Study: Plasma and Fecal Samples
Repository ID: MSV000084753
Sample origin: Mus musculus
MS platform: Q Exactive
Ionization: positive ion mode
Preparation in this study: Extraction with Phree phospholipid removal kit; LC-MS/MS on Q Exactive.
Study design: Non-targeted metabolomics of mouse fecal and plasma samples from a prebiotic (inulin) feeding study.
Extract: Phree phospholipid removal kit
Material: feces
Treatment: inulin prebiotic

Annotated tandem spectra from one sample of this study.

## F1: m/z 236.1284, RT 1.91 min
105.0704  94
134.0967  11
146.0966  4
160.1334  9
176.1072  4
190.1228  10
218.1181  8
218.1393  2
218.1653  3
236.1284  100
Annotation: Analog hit: a known compound | CC(O)C(NCCc1ccccc1)C(=O)O | [M+H]+ | delta +12.0000 | +C. Likely C13H17NO3, observed as [M+H]+. Treat the relationship as a lead only.
Peak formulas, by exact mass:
- 236.1284 C13H18NO3+ (precursor)
- 218.1181 C13H16NO2+
- 190.1228 C12H16NO+
- 176.1072 C11H14NO+
- 146.0966 C10H12N+
- 105.0704 C8H9+

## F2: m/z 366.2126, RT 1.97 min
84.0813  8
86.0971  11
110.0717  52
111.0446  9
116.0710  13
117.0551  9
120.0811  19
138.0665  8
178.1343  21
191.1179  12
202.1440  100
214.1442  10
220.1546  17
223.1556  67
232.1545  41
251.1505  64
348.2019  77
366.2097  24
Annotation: C16H32NO8+ fits the precursor and fragments; [M+H]+ of C16H31NO8. Structure not assigned.
Peak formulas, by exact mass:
- 366.2097 C16H32NO8+ (precursor)
- 348.2019 C16H30NO7+
- 251.1505 C11H23O6+
- 232.1545 C11H22NO4+
- 223.1556 C10H23O5+
- 220.1546 C10H22NO4+
- 214.1442 C11H20NO3+
- 202.1440 C10H20NO3+
- 120.0811 C8H10N+
- 117.0551 C5H9O3+
- 116.0710 C5H10NO2+
- 111.0446 C6H7O2+
- 86.0971 C5H12N+
- 84.0813 C5H10N+

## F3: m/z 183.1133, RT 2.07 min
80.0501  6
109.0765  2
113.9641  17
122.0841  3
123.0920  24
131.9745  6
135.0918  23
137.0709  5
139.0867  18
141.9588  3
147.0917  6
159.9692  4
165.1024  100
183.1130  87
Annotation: Ion formula C9H15N2O2+; adduct and structure open. (p = 0.99).
Peak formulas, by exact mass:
- 183.1130 C9H15N2O2+ (precursor)
- 165.1024 C9H13N2O+
- 147.0917 C9H11N2+
- 139.0867 C7H11N2O+
- 137.0709 C7H9N2O+
- 135.0918 C8H11N2+
- 123.0920 C7H11N2+
- 80.0501 C5H6N+

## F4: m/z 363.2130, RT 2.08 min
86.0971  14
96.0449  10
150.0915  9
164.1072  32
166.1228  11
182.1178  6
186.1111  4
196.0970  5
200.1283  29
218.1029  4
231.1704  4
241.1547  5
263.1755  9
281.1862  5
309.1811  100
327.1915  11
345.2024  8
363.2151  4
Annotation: C16H31N2O7+; most likely C16H30N2O7 as [M+H]+. No structure assigned. (p = 0.96).
Peak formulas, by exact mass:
- 363.2151 C16H31N2O7+ (precursor)
- 345.2024 C16H29N2O6+
- 327.1915 C16H27N2O5+
- 309.1811 C16H25N2O4+
- 281.1862 C15H25N2O3+
- 263.1755 C15H23N2O2+
- 241.1547 C12H21N2O3+
- 231.1704 C11H23N2O3+
- 200.1283 C10H18NO3+
- 196.0970 C10H14NO3+
- 182.1178 C10H16NO2+
- 166.1228 C10H16NO+
- 164.1072 C10H14NO+
- 150.0915 C9H12NO+
- 96.0449 C5H6NO+
- 86.0971 C5H12N+

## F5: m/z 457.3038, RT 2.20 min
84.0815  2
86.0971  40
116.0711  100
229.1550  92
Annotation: Ion formula C22H41N4O6+; adduct and structure open. Class: Carboxylic acids and derivatives. (p = 0.99).
Peak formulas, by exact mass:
- 229.1550 C11H21N2O3+
- 116.0711 C5H10NO2+
- 86.0971 C5H12N+

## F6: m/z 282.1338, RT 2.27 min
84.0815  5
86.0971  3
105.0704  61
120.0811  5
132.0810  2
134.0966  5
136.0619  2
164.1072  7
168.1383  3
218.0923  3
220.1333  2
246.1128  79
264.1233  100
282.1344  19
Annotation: C14H20NO5+; most likely C14H19NO5 as [M+H]+. No structure assigned. (p = 0.95).
Peak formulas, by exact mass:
- 282.1344 C14H20NO5+ (precursor)
- 264.1233 C14H18NO4+
- 246.1128 C14H16NO3+
- 164.1072 C10H14NO+
- 134.0966 C9H12N+
- 120.0811 C8H10N+
- 105.0704 C8H9+
- 84.0815 C5H10N+

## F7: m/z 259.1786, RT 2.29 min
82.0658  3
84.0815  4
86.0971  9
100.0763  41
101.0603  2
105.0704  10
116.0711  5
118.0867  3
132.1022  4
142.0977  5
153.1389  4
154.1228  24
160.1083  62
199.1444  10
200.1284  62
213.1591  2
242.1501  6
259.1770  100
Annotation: C11H23N4O3+; most likely C11H22N4O3 as [M+H]+. No structure assigned. Class: Carboxylic acids and derivatives. (p = 0.93).
Candidates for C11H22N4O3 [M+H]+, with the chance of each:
- 0.19 CC(C)C(NC(=O)CCCCNC(=N)N)C(=O)O (in silico)
- 0.81 other
Peak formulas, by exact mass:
- 259.1770 C11H23N4O3+ (precursor)
- 242.1501 C11H20N3O3+
- 200.1284 C10H18NO3+
- 199.1444 C10H19N2O2+
- 160.1083 C6H14N3O2+
- 154.1228 C9H16NO+
- 153.1389 C9H17N2+
- 142.0977 C6H12N3O+
- 132.1022 C6H14NO2+
- 118.0867 C5H12NO2+
- 116.0711 C5H10NO2+
- 105.0704 C8H9+
- 100.0763 C5H10NO+
- 86.0971 C5H12N+
- 84.0815 C5H10N+
- 82.0658 C5H8N+

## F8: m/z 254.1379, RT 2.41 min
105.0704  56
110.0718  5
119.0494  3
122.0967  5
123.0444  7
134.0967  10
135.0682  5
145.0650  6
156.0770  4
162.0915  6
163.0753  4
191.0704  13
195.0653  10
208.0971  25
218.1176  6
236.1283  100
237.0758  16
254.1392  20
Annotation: C13H20NO4+; most likely C13H19NO4 as [M+H]+. No structure assigned. Class: Benzene and substituted derivatives. (p = 0.92).
Peak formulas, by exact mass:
- 254.1392 C13H20NO4+ (precursor)
- 236.1283 C13H18NO3+
- 218.1176 C13H16NO2+
- 208.0971 C11H14NO3+
- 195.0653 C10H11O4+
- 191.0704 C11H11O3+
- 163.0753 C10H11O2+
- 162.0915 C10H12NO+
- 145.0650 C10H9O+
- 134.0967 C9H12N+
- 123.0444 C7H7O2+
- 122.0967 C8H12N+
- 105.0704 C8H9+

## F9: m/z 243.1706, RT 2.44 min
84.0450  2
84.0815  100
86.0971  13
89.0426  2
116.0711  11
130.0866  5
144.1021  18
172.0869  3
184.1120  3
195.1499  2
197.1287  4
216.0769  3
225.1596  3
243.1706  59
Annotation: Ion formula C12H23N2O3+; adduct and structure open. Class: Carboxylic acids and derivatives. (p = 0.99).
Peak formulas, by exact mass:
- 243.1706 C12H23N2O3+ (precursor)
- 144.1021 C7H14NO2+
- 130.0866 C6H12NO2+
- 116.0711 C5H10NO2+
- 86.0971 C5H12N+
- 84.0815 C5H10N+

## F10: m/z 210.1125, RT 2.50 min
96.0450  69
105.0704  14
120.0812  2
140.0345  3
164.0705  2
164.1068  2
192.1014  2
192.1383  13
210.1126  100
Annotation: Ion formula C11H16NO3+; adduct and structure open. (p = 0.99).
Candidates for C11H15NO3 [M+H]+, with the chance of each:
- 0.11 O=C(CCCCCO)Oc1cccnc1 (in silico)
- 0.89 other
Peak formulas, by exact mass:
- 210.1126 C11H16NO3+ (precursor)
- 105.0704 C8H9+
- 96.0450 C5H6NO+

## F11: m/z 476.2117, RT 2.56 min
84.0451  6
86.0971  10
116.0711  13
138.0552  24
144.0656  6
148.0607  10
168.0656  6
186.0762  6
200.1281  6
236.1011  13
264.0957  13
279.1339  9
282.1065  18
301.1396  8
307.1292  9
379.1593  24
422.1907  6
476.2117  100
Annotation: C20H31N5NaO7+; most likely C20H31N5O7 as [M+Na]+. No structure assigned. Class: Polypeptides. (p = 0.98).
Peak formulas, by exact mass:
- 476.2117 C20H31N5NaO7+ (precursor)
- 422.1907 C18H29N3NaO7+
- 379.1593 C15H24N4NaO6+
- 307.1292 C15H19N2O5+
- 301.1396 C13H21N2O6+
- 279.1339 C14H19N2O4+
- 236.1011 C9H15N3NaO3+
- 200.1281 C10H18NO3+
- 168.0656 C8H10NO3+
- 144.0656 C6H10NO3+
- 138.0552 C7H8NO2+
- 116.0711 C5H10NO2+
- 86.0971 C5H12N+
- 84.0451 C4H6NO+

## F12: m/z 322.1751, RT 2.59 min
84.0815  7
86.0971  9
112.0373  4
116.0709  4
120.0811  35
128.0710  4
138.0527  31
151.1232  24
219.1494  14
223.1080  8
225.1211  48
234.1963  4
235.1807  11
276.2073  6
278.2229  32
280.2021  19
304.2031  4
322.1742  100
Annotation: C14H25N3NaO4+; most likely C14H25N3O4 as [M+Na]+. No structure assigned. (p = 0.90).
Peak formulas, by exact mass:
- 322.1742 C14H25N3NaO4+ (precursor)
- 235.1807 C14H23N2O+
- 225.1211 C9H18N2NaO3+
- 223.1080 C11H15N2O3+
- 219.1494 C13H19N2O+
- 151.1232 C9H15N2+
- 138.0527 C5H9NNaO2+
- 128.0710 C6H10NO2+
- 120.0811 C8H10N+
- 116.0709 C5H10NO2+
- 112.0373 C3H7NNaO2+
- 86.0971 C5H12N+
- 84.0815 C5H10N+

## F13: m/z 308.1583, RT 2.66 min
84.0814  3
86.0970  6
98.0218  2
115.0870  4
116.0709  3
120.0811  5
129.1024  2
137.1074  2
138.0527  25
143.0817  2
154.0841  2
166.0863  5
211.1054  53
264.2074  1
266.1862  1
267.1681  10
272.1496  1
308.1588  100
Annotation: C13H23N3NaO4+; most likely C13H23N3O4 as [M+Na]+. No structure assigned. (p = 0.91).
Peak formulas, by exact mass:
- 308.1588 C13H23N3NaO4+ (precursor)
- 211.1054 C8H16N2NaO3+
- 166.0863 C9H12NO2+
- 143.0817 C6H11N2O2+
- 138.0527 C5H9NNaO2+
- 120.0811 C8H10N+
- 116.0709 C5H10NO2+
- 115.0870 C5H11N2O+
- 98.0218 C2H5NNaO2+
- 86.0970 C5H12N+
- 84.0814 C5H10N+

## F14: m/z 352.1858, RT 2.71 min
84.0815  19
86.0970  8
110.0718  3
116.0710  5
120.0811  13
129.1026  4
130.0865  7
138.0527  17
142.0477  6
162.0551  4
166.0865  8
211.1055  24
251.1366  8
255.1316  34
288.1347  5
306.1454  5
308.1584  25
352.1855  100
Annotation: C15H27N3NaO5+; most likely C15H27N3O5 as [M+Na]+. No structure assigned. Class: Carboxylic acids and derivatives. (p = 0.98).
Peak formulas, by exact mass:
- 352.1855 C15H27N3NaO5+ (precursor)
- 308.1584 C13H23N3NaO4+
- 255.1316 C10H20N2NaO4+
- 251.1366 C11H20N2NaO3+
- 211.1055 C8H16N2NaO3+
- 166.0865 C9H12NO2+
- 162.0551 C9H8NO2+
- 142.0477 C4H9NNaO3+
- 138.0527 C5H9NNaO2+
- 130.0865 C6H12NO2+
- 129.1026 C6H13N2O+
- 120.0811 C8H10N+
- 116.0710 C5H10NO2+
- 110.0718 C5H8N3+
- 86.0970 C5H12N+
- 84.0815 C5H10N+

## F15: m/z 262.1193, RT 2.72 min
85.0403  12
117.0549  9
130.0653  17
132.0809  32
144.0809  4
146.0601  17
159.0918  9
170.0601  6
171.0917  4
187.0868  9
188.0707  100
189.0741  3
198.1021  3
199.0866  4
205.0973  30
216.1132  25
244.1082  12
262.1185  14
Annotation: Ion formula C13H16N3O3+; adduct and structure open. Class: Carboxylic acids and derivatives. (p = 1.00).
Peak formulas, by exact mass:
- 262.1185 C13H16N3O3+ (precursor)
- 244.1082 C13H14N3O2+
- 216.1132 C12H14N3O+
- 205.0973 C11H13N2O2+
- 188.0707 C11H10NO2+
- 187.0868 C11H11N2O+
- 170.0601 C11H8NO+
- 159.0918 C10H11N2+
- 146.0601 C9H8NO+
- 132.0809 C9H10N+
- 130.0653 C9H8N+
- 117.0549 C5H9O3+
- 85.0403 C3H5N2O+

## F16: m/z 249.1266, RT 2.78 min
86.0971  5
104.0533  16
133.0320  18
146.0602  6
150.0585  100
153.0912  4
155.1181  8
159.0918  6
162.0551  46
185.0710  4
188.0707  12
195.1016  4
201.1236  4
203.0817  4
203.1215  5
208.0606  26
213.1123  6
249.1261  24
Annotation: C10H21N2O3S+; most likely C10H20N2O3S as [M+H]+. No structure assigned. Class: Carboxylic acids and derivatives. (p = 0.99).
Peak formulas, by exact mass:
- 249.1261 C10H21N2O3S+ (precursor)
- 203.1215 C9H19N2OS+
- 159.0918 C10H11N2+
- 155.1181 C8H15N2O+
- 153.0912 C9H13O2+
- 150.0585 C5H12NO2S+
- 133.0320 C5H9O2S+
- 104.0533 C4H10NS+
- 86.0971 C5H12N+

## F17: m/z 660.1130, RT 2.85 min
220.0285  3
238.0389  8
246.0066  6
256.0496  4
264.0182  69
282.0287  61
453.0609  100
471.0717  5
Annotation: No confident match or formula.

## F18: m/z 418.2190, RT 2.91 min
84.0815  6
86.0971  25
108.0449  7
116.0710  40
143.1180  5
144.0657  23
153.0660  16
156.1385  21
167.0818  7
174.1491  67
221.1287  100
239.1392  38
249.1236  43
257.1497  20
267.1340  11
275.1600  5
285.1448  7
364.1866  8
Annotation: Ion formula C18H32N3O8+; adduct and structure open. Another ion of the same compound would help confirm this. (p = 0.91).
Peak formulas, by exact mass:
- 364.1866 C18H26N3O5+
- 285.1448 C13H21N2O5+
- 275.1600 C12H23N2O5+
- 267.1340 C13H19N2O4+
- 257.1497 C12H21N2O4+
- 239.1392 C12H19N2O3+
- 221.1287 C12H17N2O2+
- 174.1491 C9H20NO2+
- 167.0818 C8H11N2O2+
- 156.1385 C9H18NO+
- 153.0660 C7H9N2O2+
- 144.0657 C6H10NO3+
- 143.1180 C7H15N2O+
- 116.0710 C5H10NO2+
- 108.0449 C6H6NO+
- 86.0971 C5H12N+
- 84.0815 C5H10N+

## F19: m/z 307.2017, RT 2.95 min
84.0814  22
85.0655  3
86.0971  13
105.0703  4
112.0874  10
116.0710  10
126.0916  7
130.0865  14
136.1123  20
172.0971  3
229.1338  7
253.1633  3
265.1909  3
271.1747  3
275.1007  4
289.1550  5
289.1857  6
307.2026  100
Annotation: C17H27N2O3+; most likely C17H26N2O3 as [M+H]+. No structure assigned. (p = 0.95).
Candidates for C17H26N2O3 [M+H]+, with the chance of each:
- 0.19 CC(=O)NC(CCCCNCCCc1ccccc1)C(=O)O (in silico)
- 0.81 other
Peak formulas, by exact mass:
- 307.2026 C17H27N2O3+ (precursor)
- 265.1909 C15H25N2O2+
- 229.1338 C14H17N2O+
- 172.0971 C8H14NO3+
- 136.1123 C9H14N+
- 130.0865 C6H12NO2+
- 126.0916 C7H12NO+
- 116.0710 C5H10NO2+
- 105.0703 C8H9+
- 86.0971 C5H12N+
- 85.0655 C5H9O+
- 84.0814 C5H10N+

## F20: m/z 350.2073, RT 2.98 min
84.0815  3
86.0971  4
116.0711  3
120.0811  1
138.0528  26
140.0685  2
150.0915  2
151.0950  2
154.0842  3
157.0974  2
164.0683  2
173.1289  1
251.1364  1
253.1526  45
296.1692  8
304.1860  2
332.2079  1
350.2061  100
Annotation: C16H29N3NaO4+; most likely C16H29N3O4 as [M+Na]+. No structure assigned. Class: Carboxylic acids and derivatives. (p = 0.95).
Candidates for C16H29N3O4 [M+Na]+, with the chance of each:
- 0.22 Val-Leu-Pro, CC(C)CC(NC(=O)C(N)C(C)C)C(=O)N1CCCC1C(=O)O
- 0.14 Val-Ile-Pro, CCC(C)C(NC(=O)C(N)C(C)C)C(=O)N1CCCC1C(=O)O
- 0.64 other
Peak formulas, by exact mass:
- 350.2061 C16H29N3NaO4+ (precursor)
- 253.1526 C11H22N2NaO3+
- 157.0974 C7H13N2O2+
- 154.0842 C6H13NNaO2+
- 150.0915 C9H12NO+
- 140.0685 C5H11NNaO2+
- 138.0528 C5H9NNaO2+
- 116.0711 C5H10NO2+
- 86.0971 C5H12N+
- 84.0815 C5H10N+

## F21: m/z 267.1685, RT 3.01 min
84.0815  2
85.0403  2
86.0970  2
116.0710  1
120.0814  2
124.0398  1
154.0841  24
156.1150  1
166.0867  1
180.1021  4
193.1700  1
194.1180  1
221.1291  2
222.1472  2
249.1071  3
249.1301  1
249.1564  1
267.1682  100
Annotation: C12H24N2NaO3+; most likely C12H24N2O3 as [M+Na]+. No structure assigned. Class: Carboxylic acids and derivatives. (p = 0.99).
Candidates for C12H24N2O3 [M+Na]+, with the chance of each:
- 0.09 Leucylleucine, CC(C)CC(N)C(=O)NC(CC(C)C)C(=O)O
- 0.06 H-Ile-Leu-OH, CCC(C)C(N)C(=O)NC(CC(C)C)C(=O)O
- 0.85 other
Peak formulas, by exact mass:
- 267.1682 C12H24N2NaO3+ (precursor)
- 222.1472 C11H21NNaO2+
- 180.1021 C10H14NO2+
- 154.0841 C6H13NNaO2+
- 124.0398 C6H6NO2+
- 120.0814 C8H10N+
- 86.0970 C5H12N+
- 85.0403 C3H5N2O+
- 84.0815 C5H10N+

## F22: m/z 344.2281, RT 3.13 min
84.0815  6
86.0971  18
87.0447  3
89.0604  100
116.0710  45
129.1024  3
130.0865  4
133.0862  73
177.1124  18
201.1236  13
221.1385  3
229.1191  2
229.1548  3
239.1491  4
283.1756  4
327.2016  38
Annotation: Ion formula C14H34NO8+; adduct and structure open. Class: Organooxygen compounds. (p = 1.00).
Peak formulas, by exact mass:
- 327.2016 C14H31O8+
- 283.1756 C12H27O7+
- 177.1124 C8H17O4+
- 133.0862 C6H13O3+
- 89.0604 C4H9O2+

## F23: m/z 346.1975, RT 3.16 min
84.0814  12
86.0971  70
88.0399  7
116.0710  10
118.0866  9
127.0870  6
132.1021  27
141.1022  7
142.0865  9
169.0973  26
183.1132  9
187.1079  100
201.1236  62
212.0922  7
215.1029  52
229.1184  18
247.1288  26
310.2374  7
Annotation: C15H28N3O6+; most likely C15H27N3O6 as [M+H]+. No structure assigned. Class: Polypeptides. (p = 0.99).
Candidates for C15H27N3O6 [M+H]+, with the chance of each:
- 0.06 Val-Asp-Ile, CCC(C)C(NC(=O)C(CC(=O)O)NC(=O)C(N)C(C)C)C(=O)O
- 0.04 Asp-Val-Ile, CCC(C)C(NC(=O)C(NC(=O)C(N)CC(=O)O)C(C)C)C(=O)O
- 0.04 Leu-Asp-Val, CC(C)CC(N)C(=O)NC(CC(=O)O)C(=O)NC(C(=O)O)C(C)C
- 0.03 Val-Asp-Leu, CC(C)CC(NC(=O)C(CC(=O)O)NC(=O)C(N)C(C)C)C(=O)O
- 0.03 Asp-Val-Leu, CC(C)CC(NC(=O)C(NC(=O)C(N)CC(=O)O)C(C)C)C(=O)O
- 0.80 other
Peak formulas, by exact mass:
- 247.1288 C10H19N2O5+
- 229.1184 C10H17N2O4+
- 215.1029 C9H15N2O4+
- 212.0922 C10H14NO4+
- 201.1236 C9H17N2O3+
- 187.1079 C8H15N2O3+
- 183.1132 C9H15N2O2+
- 169.0973 C8H13N2O2+
- 142.0865 C7H12NO2+
- 141.1022 C7H13N2O+
- 132.1021 C6H14NO2+
- 127.0870 C6H11N2O+
- 118.0866 C5H12NO2+
- 116.0710 C5H10NO2+
- 88.0399 C3H6NO2+
- 86.0971 C5H12N+
- 84.0814 C5H10N+

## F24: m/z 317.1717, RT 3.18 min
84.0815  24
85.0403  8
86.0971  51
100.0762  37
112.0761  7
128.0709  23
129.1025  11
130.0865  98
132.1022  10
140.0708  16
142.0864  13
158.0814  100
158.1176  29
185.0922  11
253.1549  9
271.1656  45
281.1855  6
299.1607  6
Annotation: Ion formula probably C14H25N2O6+. Class: Carboxylic acids and derivatives. (p = 0.67).
Peak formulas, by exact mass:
- 299.1607 C14H23N2O5+
- 271.1656 C13H23N2O4+
- 253.1549 C13H21N2O3+
- 185.0922 C8H13N2O3+
- 158.1176 C8H16NO2+
- 158.0814 C7H12NO3+
- 142.0864 C7H12NO2+
- 140.0708 C7H10NO2+
- 132.1022 C6H14NO2+
- 130.0865 C6H12NO2+
- 129.1025 C6H13N2O+
- 128.0709 C6H10NO2+
- 112.0761 C6H10NO+
- 100.0762 C5H10NO+
- 86.0971 C5H12N+
- 85.0403 C3H5N2O+
- 84.0815 C5H10N+

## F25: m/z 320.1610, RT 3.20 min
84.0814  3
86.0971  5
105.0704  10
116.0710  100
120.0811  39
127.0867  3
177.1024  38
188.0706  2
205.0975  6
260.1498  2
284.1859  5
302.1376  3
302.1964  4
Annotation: C16H22N3O4+; most likely C16H21N3O4 as [M+H]+. No structure assigned. Class: Carboxylic acids and derivatives. (p = 0.97).
Candidates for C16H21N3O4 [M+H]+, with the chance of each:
- 0.46 Gly-Phe-Pro, NCC(=O)NC(Cc1ccccc1)C(=O)N1CCCC1C(=O)O
- 0.09 Phe-Gly-Pro, NC(Cc1ccccc1)C(=O)NCC(=O)N1CCCC1C(=O)O
- 0.45 other
Peak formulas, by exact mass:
- 205.0975 C11H13N2O2+
- 177.1024 C10H13N2O+
- 120.0811 C8H10N+
- 116.0710 C5H10NO2+
- 105.0704 C8H9+
- 86.0971 C5H12N+

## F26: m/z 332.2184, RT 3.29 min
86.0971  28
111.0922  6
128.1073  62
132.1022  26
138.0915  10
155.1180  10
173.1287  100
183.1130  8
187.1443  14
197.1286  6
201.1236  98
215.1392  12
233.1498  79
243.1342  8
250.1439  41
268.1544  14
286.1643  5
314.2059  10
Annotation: C15H30N3O5+; most likely C15H29N3O5 as [M+H]+. No structure assigned. (p = 0.99).
Peak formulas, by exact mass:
- 286.1643 C14H24NO5+
- 268.1544 C14H22NO4+
- 250.1439 C14H20NO3+
- 243.1342 C11H19N2O4+
- 233.1498 C10H21N2O4+
- 215.1392 C10H19N2O3+
- 201.1236 C9H17N2O3+
- 197.1286 C10H17N2O2+
- 187.1443 C9H19N2O2+
- 183.1130 C9H15N2O2+
- 173.1287 C8H17N2O2+
- 155.1180 C8H15N2O+
- 138.0915 C8H12NO+
- 132.1022 C6H14NO2+
- 128.1073 C7H14NO+
- 111.0922 C6H11N2+
- 86.0971 C5H12N+

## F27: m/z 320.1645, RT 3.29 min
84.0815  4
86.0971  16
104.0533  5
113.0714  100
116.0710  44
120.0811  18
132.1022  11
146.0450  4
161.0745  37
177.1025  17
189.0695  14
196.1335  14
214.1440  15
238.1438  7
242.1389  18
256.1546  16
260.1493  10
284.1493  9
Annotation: C13H26N3O4S+; most likely C13H25N3O4S as [M+H]+. No structure assigned. Class: Carboxylic acids and derivatives. (p = 0.98).
Candidates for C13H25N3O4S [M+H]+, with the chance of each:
- 0.08 Gly-Met-Leu, CSCCC(NC(=O)CN)C(=O)NC(CC(C)C)C(=O)O
- 0.05 Gly-Met-Ile, CCC(C)C(NC(=O)C(CCSC)NC(=O)CN)C(=O)O
- 0.87 other
Peak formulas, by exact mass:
- 256.1546 C13H22NO4+
- 242.1389 C12H20NO4+
- 238.1438 C13H20NO3+
- 214.1440 C11H20NO3+
- 196.1335 C11H18NO2+
- 189.0695 C7H13N2O2S+
- 177.1025 C10H13N2O+
- 161.0745 C6H13N2OS+
- 146.0450 C5H8NO4+
- 132.1022 C6H14NO2+
- 120.0811 C8H10N+
- 116.0710 C5H10NO2+
- 113.0714 C5H9N2O+
- 104.0533 C4H10NS+
- 86.0971 C5H12N+
- 84.0815 C5H10N+

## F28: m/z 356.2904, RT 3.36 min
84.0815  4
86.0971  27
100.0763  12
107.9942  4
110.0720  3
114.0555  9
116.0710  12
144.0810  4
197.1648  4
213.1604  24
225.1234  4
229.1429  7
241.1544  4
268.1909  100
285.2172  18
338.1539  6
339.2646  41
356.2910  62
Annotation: Ion formula probably C19H38N3O3+. (p = 0.88).
Peak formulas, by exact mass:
- 356.2910 C19H38N3O3+ (precursor)
- 339.2646 C19H35N2O3+
- 285.2172 C15H29N2O3+
- 268.1909 C15H26NO3+
- 241.1544 C12H21N2O3+
- 213.1604 C11H21N2O2+
- 116.0710 C5H10NO2+
- 114.0555 C5H8NO2+
- 100.0763 C5H10NO+
- 86.0971 C5H12N+
- 84.0815 C5H10N+

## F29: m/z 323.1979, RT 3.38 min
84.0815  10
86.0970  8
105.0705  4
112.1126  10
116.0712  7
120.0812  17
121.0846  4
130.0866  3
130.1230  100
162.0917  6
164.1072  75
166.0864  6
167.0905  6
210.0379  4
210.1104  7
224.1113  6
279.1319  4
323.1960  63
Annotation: Ion formula probably C17H27N2O4+. (p = 0.63).
Peak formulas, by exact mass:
- 323.1960 C17H27N2O4+ (precursor)
- 166.0864 C9H12NO2+
- 164.1072 C10H14NO+
- 162.0917 C10H12NO+
- 130.1230 C7H16NO+
- 120.0812 C8H10N+
- 116.0712 C5H10NO2+
- 112.1126 C7H14N+
- 105.0705 C8H9+
- 86.0970 C5H12N+
- 84.0815 C5H10N+
